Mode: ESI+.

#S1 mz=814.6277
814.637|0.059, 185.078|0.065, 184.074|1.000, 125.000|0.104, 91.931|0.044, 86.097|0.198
Ion C46H89NO8P+, likely [M+H]+ of C46H88NO8P; structure open. Likely class: Glycerophospholipids. Retention time: 821 s.
Peak assignments: 86.097 C5H12N+; 125.000 C2H6O4P+; 184.074 C5H15NO4P+; 814.637 C46H89NO8P+ (precursor)

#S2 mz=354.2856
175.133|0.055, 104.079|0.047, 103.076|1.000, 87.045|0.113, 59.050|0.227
Ion C17H40NO6+, likely [M+NH4]+ of C17H36O6; structure open. Likely class: Organooxygen compounds. Retention time: 822 s.
Peak assignments: 59.050 C3H7O+; 87.045 C4H7O2+; 103.076 C5H11O2+; 175.133 C9H19O3+
Candidates for C17H36O6 [M+NH4]+, with the chance of each: CCCCOCCOCCOCOCCOCCOCCCC, p=0.42; not listed, p=0.58

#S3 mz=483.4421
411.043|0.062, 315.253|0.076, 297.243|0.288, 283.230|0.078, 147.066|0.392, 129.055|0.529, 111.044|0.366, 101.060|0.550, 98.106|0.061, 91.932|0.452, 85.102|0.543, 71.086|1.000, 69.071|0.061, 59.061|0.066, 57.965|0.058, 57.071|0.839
Ion C30H59O4+, likely [M+H]+ of C30H58O4; structure open. Likely class: Fatty Acyls. Retention time: 823 s.
Peak assignments: 57.071 C4H9+; 69.071 C5H9+; 71.086 C5H11+; 85.102 C6H13+; 101.060 C5H9O2+; 111.044 C6H7O2+; 129.055 C6H9O3+; 147.066 C6H11O4+; 283.230 C17H31O3+; 297.243 C18H33O3+; 315.253 C18H35O4+
Candidates for C30H58O4 [M+H]+, with the chance of each: bis(10-methylundecyl) hexanedioate, CC(C)CCCCCCCCCOC(=O)CCCCC(=O)OCCCCCCCCCC(C)C, p=0.24; didodecyl hexanedioate, CCCCCCCCCCCCOC(=O)CCCCC(=O)OCCCCCCCCCCCC, p=0.09; bis(2-ethyldecyl) hexanedioate, CCCCCCCCC(CC)COC(=O)CCCCC(=O)OCC(CC)CCCCCCCC, p=0.05; bis(2-butyloctyl) hexanedioate, CCCCCCC(CCCC)COC(=O)CCCCC(=O)OCC(CCCC)CCCCCC, p=0.04; not listed, p=0.58

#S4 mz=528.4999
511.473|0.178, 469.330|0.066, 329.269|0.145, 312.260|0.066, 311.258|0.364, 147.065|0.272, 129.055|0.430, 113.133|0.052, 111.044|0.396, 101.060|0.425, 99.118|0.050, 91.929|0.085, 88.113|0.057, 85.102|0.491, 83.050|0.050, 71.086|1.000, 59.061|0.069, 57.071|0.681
Ion formula C32H66NO4+; adduct and structure open. Likely class: Fatty Acyls. Retention time: 824 s.
Peak assignments: 57.071 C4H9+; 71.086 C5H11+; 83.050 C5H7O+; 85.102 C6H13+; 99.118 C7H15+; 101.060 C5H9O2+; 111.044 C6H7O2+; 113.133 C8H17+; 129.055 C6H9O3+; 147.065 C6H11O4+; 329.269 C19H37O4+; 511.473 C32H63O4+ (NH3 lost)

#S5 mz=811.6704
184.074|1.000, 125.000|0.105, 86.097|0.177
SM 42:3;O2, C47H91N2O6P, [M+H]+; sphingomyelin by its class-specific fragments. Retention time: 826 s.
Peak assignments: 86.097 C5H12N+; 125.000 C2H6O4P+; 184.074 C5H15NO4P+

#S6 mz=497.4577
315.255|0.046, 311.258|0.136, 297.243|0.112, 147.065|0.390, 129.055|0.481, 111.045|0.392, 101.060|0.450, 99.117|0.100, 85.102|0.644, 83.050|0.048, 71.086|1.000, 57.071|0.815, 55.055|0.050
Ion formula C31H61O4+; adduct and structure open. Likely class: Fatty Acyls. Retention time: 827 s.
Peak assignments: 55.055 C4H7+; 57.071 C4H9+; 71.086 C5H11+; 83.050 C5H7O+; 85.102 C6H13+; 99.117 C7H15+; 101.060 C5H9O2+; 111.045 C6H7O2+; 129.055 C6H9O3+; 147.065 C6H11O4+; 297.243 C18H33O3+; 311.258 C19H35O3+; 315.255 C18H35O4+

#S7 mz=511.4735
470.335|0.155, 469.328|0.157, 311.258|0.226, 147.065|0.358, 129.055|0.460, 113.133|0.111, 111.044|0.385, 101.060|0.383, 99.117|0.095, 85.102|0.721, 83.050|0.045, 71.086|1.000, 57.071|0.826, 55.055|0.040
Ion formula C32H63O4+; adduct and structure open. Likely class: Fatty Acyls. Retention time: 829 s.
Peak assignments: 55.055 C4H7+; 57.071 C4H9+; 71.086 C5H11+; 83.050 C5H7O+; 85.102 C6H13+; 99.117 C7H15+; 101.060 C5H9O2+; 111.044 C6H7O2+; 113.133 C8H17+; 129.055 C6H9O3+; 147.065 C6H11O4+; 311.258 C19H35O3+

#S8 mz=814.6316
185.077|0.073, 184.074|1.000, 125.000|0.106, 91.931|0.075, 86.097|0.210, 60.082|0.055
[M+H]+ of PC 38:2, C46H88NO8P (rule-based lipid annotation). Only the total of carbons and double bonds is known. Retention time: 830 s.
Peak assignments: 60.082 C3H10N+; 86.097 C5H12N+; 125.000 C2H6O4P+; 184.074 C5H15NO4P+

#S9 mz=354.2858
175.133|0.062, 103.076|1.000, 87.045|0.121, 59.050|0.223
Ion C17H40NO6+, likely [M+NH4]+ of C17H36O6; structure open. Retention time: 831 s.
Peak assignments: 59.050 C3H7O+; 87.045 C4H7O2+; 103.076 C5H11O2+; 175.133 C9H19O3+
Candidates for C17H36O6 [M+NH4]+, with the chance of each: CCCCOCCOCCOCOCCOCCOCCCC, p=0.42; not listed, p=0.58

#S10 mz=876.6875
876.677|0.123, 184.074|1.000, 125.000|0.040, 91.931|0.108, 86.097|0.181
Level 3: PC O-44:6 | C52H94NO7P | [M+H]+. Retention time: 832 s.
Peak assignments: 86.097 C5H12N+; 125.000 C2H6O4P+; 184.074 C5H15NO4P+; 876.677 C52H95NO7P+ (precursor)

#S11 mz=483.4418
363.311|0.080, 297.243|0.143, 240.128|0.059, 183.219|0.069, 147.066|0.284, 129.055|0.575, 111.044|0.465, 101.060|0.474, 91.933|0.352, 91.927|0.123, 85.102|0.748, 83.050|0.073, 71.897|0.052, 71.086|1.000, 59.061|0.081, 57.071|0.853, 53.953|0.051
Ion C30H59O4+, likely [M+H]+ of C30H58O4; structure open. Likely class: Fatty Acyls. Retention time: 832 s.
Peak assignments: 57.071 C4H9+; 71.086 C5H11+; 83.050 C5H7O+; 85.102 C6H13+; 101.060 C5H9O2+; 111.044 C6H7O2+; 129.055 C6H9O3+; 147.066 C6H11O4+; 297.243 C18H33O3+
Candidates for C30H58O4 [M+H]+, with the chance of each: bis(10-methylundecyl) hexanedioate, CC(C)CCCCCCCCCOC(=O)CCCCC(=O)OCCCCCCCCCC(C)C, p=0.24; didodecyl hexanedioate, CCCCCCCCCCCCOC(=O)CCCCC(=O)OCCCCCCCCCCCC, p=0.09; bis(2-ethyldecyl) hexanedioate, CCCCCCCCC(CC)COC(=O)CCCCC(=O)OCC(CC)CCCCCCCC, p=0.05; bis(2-butyloctyl) hexanedioate, CCCCCCC(CCCC)COC(=O)CCCCC(=O)OCC(CCCC)CCCCCC, p=0.04; not listed, p=0.58

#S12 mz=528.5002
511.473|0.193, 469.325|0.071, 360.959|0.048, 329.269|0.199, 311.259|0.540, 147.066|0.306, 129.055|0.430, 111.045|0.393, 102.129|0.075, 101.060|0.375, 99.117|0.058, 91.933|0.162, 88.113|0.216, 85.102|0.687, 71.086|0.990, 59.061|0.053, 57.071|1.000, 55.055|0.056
Ion formula C32H66NO4+; adduct and structure open. Retention time: 834 s.
Peak assignments: 55.055 C4H7+; 57.071 C4H9+; 71.086 C5H11+; 85.102 C6H13+; 99.117 C7H15+; 101.060 C5H9O2+; 111.045 C6H7O2+; 129.055 C6H9O3+; 147.066 C6H11O4+; 329.269 C19H37O4+; 511.473 C32H63O4+ (NH3 lost)

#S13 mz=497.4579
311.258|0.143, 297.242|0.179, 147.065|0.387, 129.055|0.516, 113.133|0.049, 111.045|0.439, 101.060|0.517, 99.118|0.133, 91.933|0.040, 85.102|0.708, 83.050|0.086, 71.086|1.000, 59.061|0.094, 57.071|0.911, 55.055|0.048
Ion formula C31H61O4+; adduct and structure open. Likely class: Fatty Acyls. Retention time: 836 s.
Peak assignments: 55.055 C4H7+; 57.071 C4H9+; 71.086 C5H11+; 83.050 C5H7O+; 85.102 C6H13+; 99.118 C7H15+; 101.060 C5H9O2+; 111.045 C6H7O2+; 113.133 C8H17+; 129.055 C6H9O3+; 147.065 C6H11O4+; 297.242 C18H33O3+; 311.258 C19H35O3+

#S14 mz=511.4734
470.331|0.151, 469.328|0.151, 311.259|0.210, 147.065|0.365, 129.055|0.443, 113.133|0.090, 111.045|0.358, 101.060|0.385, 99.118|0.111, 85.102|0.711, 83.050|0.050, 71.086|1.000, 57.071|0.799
Ion formula C32H63O4+; adduct and structure open. Retention time: 838 s.
Peak assignments: 57.071 C4H9+; 71.086 C5H11+; 83.050 C5H7O+; 85.102 C6H13+; 99.118 C7H15+; 101.060 C5H9O2+; 111.045 C6H7O2+; 113.133 C8H17+; 129.055 C6H9O3+; 147.065 C6H11O4+; 311.259 C19H35O3+

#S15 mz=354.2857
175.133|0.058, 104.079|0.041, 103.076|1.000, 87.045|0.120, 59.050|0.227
Ion C17H40NO6+, likely [M+NH4]+ of C17H36O6; structure open. Retention time: 839 s.
Peak assignments: 59.050 C3H7O+; 87.045 C4H7O2+; 103.076 C5H11O2+; 175.133 C9H19O3+
Candidates for C17H36O6 [M+NH4]+, with the chance of each: CCCCOCCOCCOCOCCOCCOCCCC, p=0.42; not listed, p=0.58

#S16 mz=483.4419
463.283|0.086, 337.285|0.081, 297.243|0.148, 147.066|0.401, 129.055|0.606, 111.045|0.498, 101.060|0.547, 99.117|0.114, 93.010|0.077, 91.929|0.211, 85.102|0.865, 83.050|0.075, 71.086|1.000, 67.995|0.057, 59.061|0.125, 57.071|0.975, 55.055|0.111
Ion C30H59O4+, likely [M+H]+ of C30H58O4; structure open. Likely class: Fatty Acyls. Retention time: 842 s.
Peak assignments: 55.055 C4H7+; 57.071 C4H9+; 71.086 C5H11+; 83.050 C5H7O+; 85.102 C6H13+; 99.117 C7H15+; 101.060 C5H9O2+; 111.045 C6H7O2+; 129.055 C6H9O3+; 147.066 C6H11O4+; 297.243 C18H33O3+
Candidates for C30H58O4 [M+H]+, with the chance of each: bis(10-methylundecyl) hexanedioate, CC(C)CCCCCCCCCOC(=O)CCCCC(=O)OCCCCCCCCCC(C)C, p=0.24; didodecyl hexanedioate, CCCCCCCCCCCCOC(=O)CCCCC(=O)OCCCCCCCCCCCC, p=0.09; bis(2-ethyldecyl) hexanedioate, CCCCCCCCC(CC)COC(=O)CCCCC(=O)OCC(CC)CCCCCCCC, p=0.05; bis(2-butyloctyl) hexanedioate, CCCCCCC(CCCC)COC(=O)CCCCC(=O)OCC(CCCC)CCCCCC, p=0.04; not listed, p=0.58

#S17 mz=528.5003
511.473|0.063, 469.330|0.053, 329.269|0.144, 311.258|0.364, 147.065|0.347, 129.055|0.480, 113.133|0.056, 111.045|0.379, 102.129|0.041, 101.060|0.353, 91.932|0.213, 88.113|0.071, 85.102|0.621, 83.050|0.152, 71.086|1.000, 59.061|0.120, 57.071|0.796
Ion C32H66NO4+, likely [M+NH4]+ of C32H62O4; structure open. Retention time: 844 s.
Peak assignments: 57.071 C4H9+; 71.086 C5H11+; 83.050 C5H7O+; 85.102 C6H13+; 101.060 C5H9O2+; 111.045 C6H7O2+; 113.133 C8H17+; 129.055 C6H9O3+; 147.065 C6H11O4+; 329.269 C19H37O4+; 511.473 C32H63O4+ (NH3 lost)
Candidates for C32H62O4 [M+NH4]+, with the chance of each: bis(11-methyldodecyl) hexanedioate, CC(C)CCCCCCCCCCOC(=O)CCCCC(=O)OCCCCCCCCCCC(C)C, p=0.23; ditridecyl hexanedioate, CCCCCCCCCCCCCOC(=O)CCCCC(=O)OCCCCCCCCCCCCC, p=0.06; bis(3-butylnonyl) hexanedioate, CCCCCCC(CCCC)CCOC(=O)CCCCC(=O)OCCC(CCCC)CCCCCC, p=0.05; not listed, p=0.66

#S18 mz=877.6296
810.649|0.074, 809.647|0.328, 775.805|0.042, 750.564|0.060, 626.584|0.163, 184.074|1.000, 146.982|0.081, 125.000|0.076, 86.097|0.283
Not annotated. Retention time: 844 s.

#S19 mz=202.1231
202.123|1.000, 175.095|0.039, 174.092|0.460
Ion formula C13H16NO+; adduct and structure open. Retention time: 845 s.
Peak assignments: 174.092 C11H12NO+ (C2H4 lost); 202.123 C13H16NO+ (precursor)

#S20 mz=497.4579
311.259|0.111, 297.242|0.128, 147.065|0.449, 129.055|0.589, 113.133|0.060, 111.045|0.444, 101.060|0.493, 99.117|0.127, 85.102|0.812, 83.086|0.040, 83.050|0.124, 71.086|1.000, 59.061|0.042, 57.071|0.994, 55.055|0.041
Ion formula C31H61O4+; adduct and structure open. Likely class: Fatty Acyls. Retention time: 845 s.
Peak assignments: 55.055 C4H7+; 57.071 C4H9+; 71.086 C5H11+; 83.050 C5H7O+; 83.086 C6H11+; 85.102 C6H13+; 99.117 C7H15+; 101.060 C5H9O2+; 111.045 C6H7O2+; 113.133 C8H17+; 129.055 C6H9O3+; 147.065 C6H11O4+; 297.242 C18H33O3+; 311.259 C19H35O3+

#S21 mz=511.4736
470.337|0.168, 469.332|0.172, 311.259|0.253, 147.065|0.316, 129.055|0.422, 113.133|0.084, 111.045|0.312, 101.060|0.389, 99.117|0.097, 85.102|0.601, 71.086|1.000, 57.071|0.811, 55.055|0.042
Ion formula C32H63O4+; adduct and structure open. Retention time: 847 s.
Peak assignments: 55.055 C4H7+; 57.071 C4H9+; 71.086 C5H11+; 85.102 C6H13+; 99.117 C7H15+; 101.060 C5H9O2+; 111.045 C6H7O2+; 113.133 C8H17+; 129.055 C6H9O3+; 147.065 C6H11O4+; 311.259 C19H35O3+

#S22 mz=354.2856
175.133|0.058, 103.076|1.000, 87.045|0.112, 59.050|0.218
Ion C17H40NO6+, likely [M+NH4]+ of C17H36O6; structure open. Likely class: Organooxygen compounds. Retention time: 848 s.
Peak assignments: 59.050 C3H7O+; 87.045 C4H7O2+; 103.076 C5H11O2+; 175.133 C9H19O3+
Candidates for C17H36O6 [M+NH4]+, with the chance of each: CCCCOCCOCCOCOCCOCCOCCCC, p=0.42; not listed, p=0.58

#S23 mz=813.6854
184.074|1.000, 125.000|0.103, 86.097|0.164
SM 42:2;O2, C47H93N2O6P, [M+H]+; sphingomyelin by its class-specific fragments. Retention time: 852 s.
Peak assignments: 86.097 C5H12N+; 125.000 C2H6O4P+; 184.074 C5H15NO4P+

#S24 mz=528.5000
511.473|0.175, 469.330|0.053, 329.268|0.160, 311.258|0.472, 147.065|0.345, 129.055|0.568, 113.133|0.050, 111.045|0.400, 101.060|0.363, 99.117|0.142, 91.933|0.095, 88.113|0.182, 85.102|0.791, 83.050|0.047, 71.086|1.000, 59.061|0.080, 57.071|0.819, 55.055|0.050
Ion formula C32H66NO4+; adduct and structure open. Likely class: Fatty Acyls. Retention time: 853 s.
Peak assignments: 55.055 C4H7+; 57.071 C4H9+; 71.086 C5H11+; 83.050 C5H7O+; 85.102 C6H13+; 99.117 C7H15+; 101.060 C5H9O2+; 111.045 C6H7O2+; 113.133 C8H17+; 129.055 C6H9O3+; 147.065 C6H11O4+; 329.268 C19H37O4+; 511.473 C32H63O4+ (NH3 lost)

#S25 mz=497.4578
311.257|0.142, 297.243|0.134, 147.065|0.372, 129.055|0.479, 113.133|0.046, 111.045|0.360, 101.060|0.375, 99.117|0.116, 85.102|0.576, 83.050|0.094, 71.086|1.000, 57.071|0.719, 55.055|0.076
Ion formula C31H61O4+; adduct and structure open. Retention time: 854 s.
Peak assignments: 55.055 C4H7+; 57.071 C4H9+; 71.086 C5H11+; 83.050 C5H7O+; 85.102 C6H13+; 99.117 C7H15+; 101.060 C5H9O2+; 111.045 C6H7O2+; 113.133 C8H17+; 129.055 C6H9O3+; 147.065 C6H11O4+; 297.243 C18H33O3+; 311.257 C19H35O3+

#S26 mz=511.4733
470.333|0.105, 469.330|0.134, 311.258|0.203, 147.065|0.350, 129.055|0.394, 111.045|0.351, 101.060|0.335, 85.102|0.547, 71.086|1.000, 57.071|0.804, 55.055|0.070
Ion formula C32H63O4+; adduct and structure open. Likely class: Fatty Acyls. Retention time: 856 s.
Peak assignments: 55.055 C4H7+; 57.071 C4H9+; 71.086 C5H11+; 85.102 C6H13+; 101.060 C5H9O2+; 111.045 C6H7O2+; 129.055 C6H9O3+; 147.065 C6H11O4+; 311.258 C19H35O3+

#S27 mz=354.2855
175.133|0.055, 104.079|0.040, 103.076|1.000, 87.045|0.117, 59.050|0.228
Ion C17H40NO6+, likely [M+NH4]+ of C17H36O6; structure open. Likely class: Organooxygen compounds. Retention time: 857 s.
Peak assignments: 59.050 C3H7O+; 87.045 C4H7O2+; 103.076 C5H11O2+; 175.133 C9H19O3+
Candidates for C17H36O6 [M+NH4]+, with the chance of each: CCCCOCCOCCOCOCCOCCOCCCC, p=0.42; not listed, p=0.58

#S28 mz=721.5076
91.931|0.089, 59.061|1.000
Unknown. Retention time: 859 s.

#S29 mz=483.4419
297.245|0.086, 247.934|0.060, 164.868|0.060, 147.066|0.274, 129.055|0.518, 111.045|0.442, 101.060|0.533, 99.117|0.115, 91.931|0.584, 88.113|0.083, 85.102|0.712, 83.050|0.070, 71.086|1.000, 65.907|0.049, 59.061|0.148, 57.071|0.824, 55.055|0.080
Ion C30H59O4+, likely [M+H]+ of C30H58O4; structure open. Likely class: Fatty Acyls. Retention time: 861 s.
Peak assignments: 55.055 C4H7+; 57.071 C4H9+; 71.086 C5H11+; 83.050 C5H7O+; 85.102 C6H13+; 99.117 C7H15+; 101.060 C5H9O2+; 111.045 C6H7O2+; 129.055 C6H9O3+; 147.066 C6H11O4+; 297.245 C18H33O3+
Candidates for C30H58O4 [M+H]+, with the chance of each: bis(10-methylundecyl) hexanedioate, CC(C)CCCCCCCCCOC(=O)CCCCC(=O)OCCCCCCCCCC(C)C, p=0.24; didodecyl hexanedioate, CCCCCCCCCCCCOC(=O)CCCCC(=O)OCCCCCCCCCCCC, p=0.09; bis(2-ethyldecyl) hexanedioate, CCCCCCCCC(CC)COC(=O)CCCCC(=O)OCC(CC)CCCCCCCC, p=0.05; bis(2-butyloctyl) hexanedioate, CCCCCCC(CCCC)COC(=O)CCCCC(=O)OCC(CCCC)CCCCCC, p=0.04; not listed, p=0.58

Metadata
Species: Homo sapiens
Acquired on: Q-Exactive
Preparation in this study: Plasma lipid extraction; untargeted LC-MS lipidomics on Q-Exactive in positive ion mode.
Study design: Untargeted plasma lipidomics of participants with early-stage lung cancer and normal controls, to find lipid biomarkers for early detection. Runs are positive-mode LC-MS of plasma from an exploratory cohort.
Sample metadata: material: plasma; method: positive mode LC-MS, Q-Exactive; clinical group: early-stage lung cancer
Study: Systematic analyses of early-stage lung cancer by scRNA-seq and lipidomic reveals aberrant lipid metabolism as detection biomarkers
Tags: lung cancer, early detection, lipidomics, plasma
